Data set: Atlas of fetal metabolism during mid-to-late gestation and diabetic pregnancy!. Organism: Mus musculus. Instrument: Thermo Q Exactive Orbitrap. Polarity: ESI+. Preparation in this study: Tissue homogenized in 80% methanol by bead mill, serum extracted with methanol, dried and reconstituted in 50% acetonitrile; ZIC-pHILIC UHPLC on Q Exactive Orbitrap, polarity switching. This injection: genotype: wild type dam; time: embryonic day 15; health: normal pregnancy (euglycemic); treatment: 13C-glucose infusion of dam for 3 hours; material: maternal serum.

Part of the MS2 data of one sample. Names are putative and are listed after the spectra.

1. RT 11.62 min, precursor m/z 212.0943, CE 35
Very strong, > 60 %: 212.094 [precursor]
Medium, 5–25 %: 90.092 [C4H12NO+] / 123.011 [C3H7O3S+ loss of C4H11NO]
Weak, ≤ 5 %: 168.068 [C5H14NO3S+ loss of C2H4O] / 72.081 [C4H10N+] / 141.021 [C3H9O4S+ loss of C4H9N] / 58.066 [C3H8N+]
2. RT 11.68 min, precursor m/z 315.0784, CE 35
Very strong, > 60 %: 315.079 [precursor]
Medium, 5–25 %: 182.041 [C6H9NNaO4+] / 257.074 [C8H14N2NaO6+ loss of C2H2O2] / 212.096 / 91.055 [C7H7+]
Weak, ≤ 5 %: 133.168 / 133.043 / 66.908
3. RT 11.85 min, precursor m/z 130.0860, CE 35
Very strong, > 60 %: 84.081 [C5H10N+ loss of CH2O2] / 130.086 [precursor]
4. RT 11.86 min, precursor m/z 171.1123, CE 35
Very strong, > 60 %: 171.112 [precursor]
Medium, 5–25 %: 125.107 [C7H13N2+ loss of CH2O2] / 89.071 [C3H9N2O+ loss of C5H6O] / 72.045 [C3H6NO+ loss of C5H9NO] / 126.091 [C7H12NO+ loss of CH3NO] / 154.086 [C8H12NO2+ loss of NH3] / 114.091 [C6H12NO+ loss of C2H3NO] / 142.086 [C7H12NO2+ loss of CH3N] / 83.086 [C6H11+ loss of C2H4N2O2]
Weak, ≤ 5 %: 153.102 [C8H13N2O+ loss of H2O] / 108.081 [C7H10N+ loss of CH5NO2] / 151.810 / 67.076
5. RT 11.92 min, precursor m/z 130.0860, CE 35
Very strong, > 60 %: 86.097 [C5H12N+ loss of CO2]
Strong, 25–60 %: 84.081 [C5H10N+ loss of CH2O2]
Medium, 5–25 %: 113.915 / 68.068 / 89.006
6. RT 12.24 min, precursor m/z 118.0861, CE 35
Very strong, > 60 %: 74.061 [C3H8NO+ loss of C2H4O]
Strong, 25–60 %: 102.055 [C4H8NO2+ loss of CH4] / 56.923 / 101.924
Medium, 5–25 %: 71.879
7. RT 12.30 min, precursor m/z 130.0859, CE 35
Very strong, > 60 %: 84.081 [C5H10N+ loss of CH2O2] / 130.086 [precursor]
8. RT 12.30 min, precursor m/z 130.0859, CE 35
Very strong, > 60 %: 86.097 [C5H12N+ loss of CO2]
Strong, 25–60 %: 84.081 [C5H10N+ loss of CH2O2]
Medium, 5–25 %: 86.061 [C4H8NO+ loss of C2H4O] / 111.863
9. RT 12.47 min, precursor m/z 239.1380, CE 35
Very strong, > 60 %: 193.133 [C11H17N2O+ loss of CH2O2]
Strong, 25–60 %: 239.138 [precursor]
Medium, 5–25 %: 212.128 [C11H18NO3+ loss of HCN] / 165.139 [C10H17N2+ loss of C2H2O3] / 176.106 [C11H14NO+ loss of CH5NO2] / 221.128 [C12H17N2O2+ loss of H2O] / 166.123 [C10H16NO+ loss of C2H3NO2] / 148.112 [C10H14N+ loss of C2H5NO3] / 164.107 [C10H14NO+ loss of C2H5NO2] / 194.118 [C11H16NO2+ loss of CH3NO]
Weak, ≤ 5 %: 56.050 [C3H6N+]
10. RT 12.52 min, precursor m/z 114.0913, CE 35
Very strong, > 60 %: 70.066 [C4H8N+ loss of C2H4O]
Medium, 5–25 %: 88.076 [C4H10NO+ loss of C2H2] / 98.060 [C5H8NO+ loss of CH4] / 63.929
11. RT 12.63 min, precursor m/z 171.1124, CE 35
Very strong, > 60 %: 171.112 [precursor]
Strong, 25–60 %: 125.107 [C7H13N2+ loss of CH2O2]
Medium, 5–25 %: 89.071 [C3H9N2O+ loss of C5H6O] / 72.045 [C3H6NO+ loss of C5H9NO] / 154.085 [C8H12NO2+ loss of NH3] / 126.092 [C7H12NO+ loss of CH3NO]
Weak, ≤ 5 %: 83.086 [C6H11+ loss of C2H4N2O2] / 142.086 [C7H12NO2+ loss of CH3N] / 114.091 [C6H12NO+ loss of C2H3NO] / 153.102 [C8H13N2O+ loss of H2O] / 108.081 [C7H10N+ loss of CH5NO2] / 74.981 / 71.050
12. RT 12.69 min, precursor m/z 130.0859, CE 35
Very strong, > 60 %: 84.081 [C5H10N+ loss of CH2O2] / 130.086 [precursor]
Strong, 25–60 %: 84.045 [C4H6NO+ loss of C2H6O] / 70.065 [C4H8N+ loss of C2H4O2]
Medium, 5–25 %: 60.056 / 71.050 [C4H7O+ loss of C2H5NO] / 112.087 / 112.008 / 106.955 / 88.076 [C4H10NO+ loss of C2H2O] / 86.006 / 64.971 / 107.982
13. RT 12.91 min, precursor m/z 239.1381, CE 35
Very strong, > 60 %: 193.133 [C11H17N2O+ loss of CH2O2]
Strong, 25–60 %: 239.138 [precursor]
Medium, 5–25 %: 212.128 [C11H18NO3+ loss of HCN] / 165.139 [C10H17N2+ loss of C2H2O3] / 176.107 [C11H14NO+ loss of CH5NO2] / 221.128 [C12H17N2O2+ loss of H2O] / 166.123 [C10H16NO+ loss of C2H3NO2] / 194.117 [C11H16NO2+ loss of CH3NO]
Weak, ≤ 5 %: 164.107 [C10H14NO+ loss of C2H5NO2] / 193.108 / 56.050
14. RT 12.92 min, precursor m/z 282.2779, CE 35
Very strong, > 60 %: 97.102 [C7H13+] / 83.086 [C6H11+] / 69.071 [C5H9+]
Strong, 25–60 %: 121.101 [C9H13+] / 95.086 [C7H11+] / 71.086 [C5H11+] / 149.132 [C11H17+] / 135.117 [C10H15+] / 107.086 [C8H11+] / 177.165 / 111.117 [C8H15+] / 111.081 [C7H11O+] / 207.978 / 97.065 [C6H9O+] / 81.071 [C6H9+]
15. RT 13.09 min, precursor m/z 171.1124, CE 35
Very strong, > 60 %: 171.112 [precursor]
Strong, 25–60 %: 125.107 [C7H13N2+ loss of CH2O2] / 89.071 [C3H9N2O+ loss of C5H6O]
Medium, 5–25 %: 72.045 [C3H6NO+ loss of C5H9NO] / 126.091 [C7H12NO+ loss of CH3NO] / 114.091 [C6H12NO+ loss of C2H3NO] / 154.086 [C8H12NO2+ loss of NH3]
Weak, ≤ 5 %: 83.086 [C6H11+ loss of C2H4N2O2] / 142.086 [C7H12NO2+ loss of CH3N] / 153.102 [C8H13N2O+ loss of H2O] / 108.081 [C7H10N+ loss of CH5NO2] / 89.049
16. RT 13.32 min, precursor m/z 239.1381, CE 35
Very strong, > 60 %: 193.133 [C11H17N2O+ loss of CH2O2]
Medium, 5–25 %: 239.139 [precursor] / 212.128 [C11H18NO3+ loss of HCN] / 165.138 [C10H17N2+ loss of C2H2O3] / 221.128 [C12H17N2O2+ loss of H2O] / 176.107 [C11H14NO+ loss of CH5NO2] / 164.107 [C10H14NO+ loss of C2H5NO2] / 148.112 [C10H14N+ loss of C2H5NO3] / 166.123 [C10H16NO+ loss of C2H3NO2]
17. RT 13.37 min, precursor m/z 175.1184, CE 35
Very strong, > 60 %: 175.119 [precursor] / 70.066 [C4H8N+] / 116.071 [C5H10NO2+ (*CCCC(N)C(=O)O)]
Strong, 25–60 %: 60.056 / 130.097 [C5H12N3O+ loss of CH3NO] / 158.092 [C6H12N3O2+ loss of NH3]
Medium, 5–25 %: 130.032 / 88.022 / 112.087 [C5H10N3+ loss of CH5NO2] / 157.108 [C6H13N4O+ loss of H2O]
Weak, ≤ 5 %: 72.081 [C4H10N+] / 115.086 [C5H11N2O+ loss of CH4N2O] / 114.103 [C5H12N3+ loss of CH3NO2]
18. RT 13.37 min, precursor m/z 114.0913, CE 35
Very strong, > 60 %: 70.066 [C4H8N+ loss of C2H4O]
Strong, 25–60 %: 88.076 [C4H10NO+ loss of C2H2]
Medium, 5–25 %: 79.885 / 56.993

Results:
1 (212.0943): The ion is C7H18NO4S+. Likely class: Organic sulfonic acids and derivatives.
2 (315.0784): [M+Na]+ of C10H16N2O8: EDTA, O=C(O)CN(CCN(CC(=O)O)CC(=O)O)CC(=O)O, or an isomer much like it. Estimated probability 0.90.
Ranked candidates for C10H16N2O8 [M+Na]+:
- EDTA, O=C(O)CN(CCN(CC(=O)O)CC(=O)O)CC(=O)O (0.37)
- O=CC(O)N(CCN(CC(=O)O)CC(=O)O)CC(=O)O (0.07)
- CC(N(CC(=O)O)CC(=O)O)N(CC(=O)O)CC(=O)O (0.04)
- C=COON(CCN(CC(=O)O)CC(=O)O)OOC=C (0.03)
- none of these (0.49)
3 (130.0860): Likely formula C6H11NO2 ([M+H]+, ion C6H12NO2+). Likely class: Carboxylic acids and derivatives.
Ranked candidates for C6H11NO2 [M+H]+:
- Pipecolic acid, O=C(O)C1CCCCN1 (0.15)
- none of these (0.85)
4 (171.1123): The ion is C8H15N2O2+.
Ranked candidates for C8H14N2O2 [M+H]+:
- 1,5-diazecane-2,6-dione, O=C1CCCCNC(=O)CCN1 (0.10)
- none of these (0.90)
5 (130.0860): The ion is C6H12NO2+.
6 (118.0861): The ion is C5H12NO2+.
7 (130.0859): Likely formula C6H11NO2 ([M+H]+, ion C6H12NO2+). Likely class: Carboxylic acids and derivatives. Estimated probability 0.97.
8 (130.0859): The ion is C6H12NO2+. Estimated probability 0.99.
9 (239.1380): The ion is C12H19N2O3+. Likely class: Carboxylic acids and derivatives. Estimated probability 0.98.
Ranked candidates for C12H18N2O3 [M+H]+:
- O=C(O)C1C2CNCC(C2)C2CCCC(=O)N21 (0.04)
- 2-amino-6-(2-formyl-5-methylpyrrol-1-yl)hexanoic acid, Cc1ccc(C=O)n1CCCCC(N)C(=O)O (in silico) (0.04)
- O=C(O)C1CC2(CN1)CC1(CCCC1)NC2=O (0.03)
- none of these (0.89)
10 (114.0913): The ion is C6H12NO+.
Ranked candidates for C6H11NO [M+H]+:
- 2,4,5-trimethyl-2,5-dihydro-1,3-oxazole, CC1=NC(C)OC1C (0.26)
- none of these (0.74)
11 (171.1124): The ion is C8H15N2O2+.
Ranked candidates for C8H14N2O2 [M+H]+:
- 1,5-diazecane-2,6-dione, O=C1CCCCNC(=O)CCN1 (0.10)
- none of these (0.90)
12 (130.0859): The ion is C6H12NO2+. Likely class: Carboxylic acids and derivatives. Possibly formed in the source. Estimated probability 1.00.
13 (239.1381): The ion is C12H19N2O3+. Likely class: Carboxylic acids and derivatives. Estimated probability 0.98.
Ranked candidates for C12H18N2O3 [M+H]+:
- O=C(O)C1C2CNCC(C2)C2CCCC(=O)N21 (0.04)
- 2-amino-6-(2-formyl-5-methylpyrrol-1-yl)hexanoic acid, Cc1ccc(C=O)n1CCCCC(N)C(=O)O (in silico) (0.04)
- O=C(O)C1CC2(CN1)CC1(CCCC1)NC2=O (0.03)
- none of these (0.89)
14 (282.2779): The ion is C18H36NO+. Likely class: Fatty Acyls.
15 (171.1124): The ion is C8H15N2O2+. Estimated probability 0.99.
Ranked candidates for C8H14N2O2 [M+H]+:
- 1,5-diazecane-2,6-dione, O=C1CCCCNC(=O)CCN1 (0.10)
- none of these (0.90)
16 (239.1381): The ion is C12H19N2O3+. Likely class: Carboxylic acids and derivatives.
Ranked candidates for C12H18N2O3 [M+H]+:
- O=C(O)C1C2CNCC(C2)C2CCCC(=O)N21 (0.04)
- 2-amino-6-(2-formyl-5-methylpyrrol-1-yl)hexanoic acid, Cc1ccc(C=O)n1CCCCC(N)C(=O)O (in silico) (0.04)
- O=C(O)C1CC2(CN1)CC1(CCCC1)NC2=O (0.03)
- none of these (0.89)
17 (175.1184): Arginine, C6H14N4O2, [M+H]+, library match (level 2). SMILES N=C(N)NCCCC(N)C(=O)O
18 (114.0913): The ion is C6H12NO+. Estimated probability 0.92.
Ranked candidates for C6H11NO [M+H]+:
- 2,4,5-trimethyl-2,5-dihydro-1,3-oxazole, CC1=NC(C)OC1C (0.26)
- none of these (0.74)
